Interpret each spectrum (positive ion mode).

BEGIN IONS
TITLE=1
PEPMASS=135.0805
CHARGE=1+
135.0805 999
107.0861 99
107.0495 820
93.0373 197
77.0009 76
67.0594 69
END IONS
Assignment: Ion formula C9H11O+; adduct and structure open. Confidence 0.99. Retention time: 3.3 min.
Annotated peaks: 107.0495 C7H7O+; 107.0861 C8H11+; 135.0805 C9H11O+ (precursor)
Possible structures for C9H10O [M+H]+ (probability): 6-prop-1-enylcyclohexa-2,4-dien-1-one, CC=CC1C=CC=CC1=O: 5%; Chavicol, C=CCc1ccc(O)cc1: 5%; not listed: 90%

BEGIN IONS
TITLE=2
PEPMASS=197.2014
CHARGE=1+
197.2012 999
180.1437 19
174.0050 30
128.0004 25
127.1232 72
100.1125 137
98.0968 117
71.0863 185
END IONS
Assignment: Ion formula C12H25N2+; adduct and structure open. Confidence 0.99. Retention time: 3.2 min.
Annotated peaks: 71.0863 C5H11+; 98.0968 C6H12N+; 100.1125 C6H14N+; 127.1232 C7H15N2+; 197.2012 C12H25N2+ (precursor)

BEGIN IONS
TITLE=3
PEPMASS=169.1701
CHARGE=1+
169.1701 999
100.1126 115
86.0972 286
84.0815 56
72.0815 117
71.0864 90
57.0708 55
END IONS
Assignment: Ion formula C10H21N2+; adduct and structure open. Confidence 0.99. Retention time: 3.3 min.
Annotated peaks: 57.0708 C4H9+; 71.0864 C5H11+; 72.0815 C4H10N+; 84.0815 C5H10N+; 86.0972 C5H12N+; 100.1126 C6H14N+; 169.1701 C10H21N2+ (precursor)

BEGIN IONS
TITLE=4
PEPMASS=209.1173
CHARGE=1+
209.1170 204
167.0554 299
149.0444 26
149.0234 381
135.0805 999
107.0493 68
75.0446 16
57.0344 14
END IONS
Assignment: Ion formula C12H17O3+; adduct and structure open. Possibly formed in the source. Confidence 0.99. Retention time: 3.4 min.
Annotated peaks: 107.0493 C7H7O+; 135.0805 C9H11O+; 209.1170 C12H17O3+ (precursor)

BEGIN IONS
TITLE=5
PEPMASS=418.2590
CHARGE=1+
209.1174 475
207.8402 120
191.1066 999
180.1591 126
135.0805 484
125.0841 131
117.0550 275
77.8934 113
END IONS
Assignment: Likely formula C24H32O5 ([M+NH4]+, ion C24H36NO5+). Likely class: Benzene and substituted derivatives. Confidence 0.97. Retention time: 3.3 min.
Annotated peaks: 117.0550 C5H9O3+; 135.0805 C9H11O+; 191.1066 C12H15O2+; 209.1174 C12H17O3+
Possible structures for C24H32O5 [M+NH4]+ (probability): CCCOCC(O)COc1ccc(C(C)(C)c2ccc(OCC3CO3)cc2)cc1: 27%; CC(C)OCC(O)COc1ccc(C(C)(C)c2ccc(OCC3CO3)cc2)cc1 (in silico): 16%; not listed: 57%

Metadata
Source: Homo sapiens
Mass spectrometer: Thermo Scientific Q Exactive Orbitrap
Study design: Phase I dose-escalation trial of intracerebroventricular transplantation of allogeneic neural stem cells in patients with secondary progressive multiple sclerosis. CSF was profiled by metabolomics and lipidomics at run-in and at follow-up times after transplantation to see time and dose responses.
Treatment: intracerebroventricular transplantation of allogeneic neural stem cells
Time: 12 months after transplantation
Material: cerebrospinal fluid
Clinical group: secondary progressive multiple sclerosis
Method: lipidomics positive mode
Title: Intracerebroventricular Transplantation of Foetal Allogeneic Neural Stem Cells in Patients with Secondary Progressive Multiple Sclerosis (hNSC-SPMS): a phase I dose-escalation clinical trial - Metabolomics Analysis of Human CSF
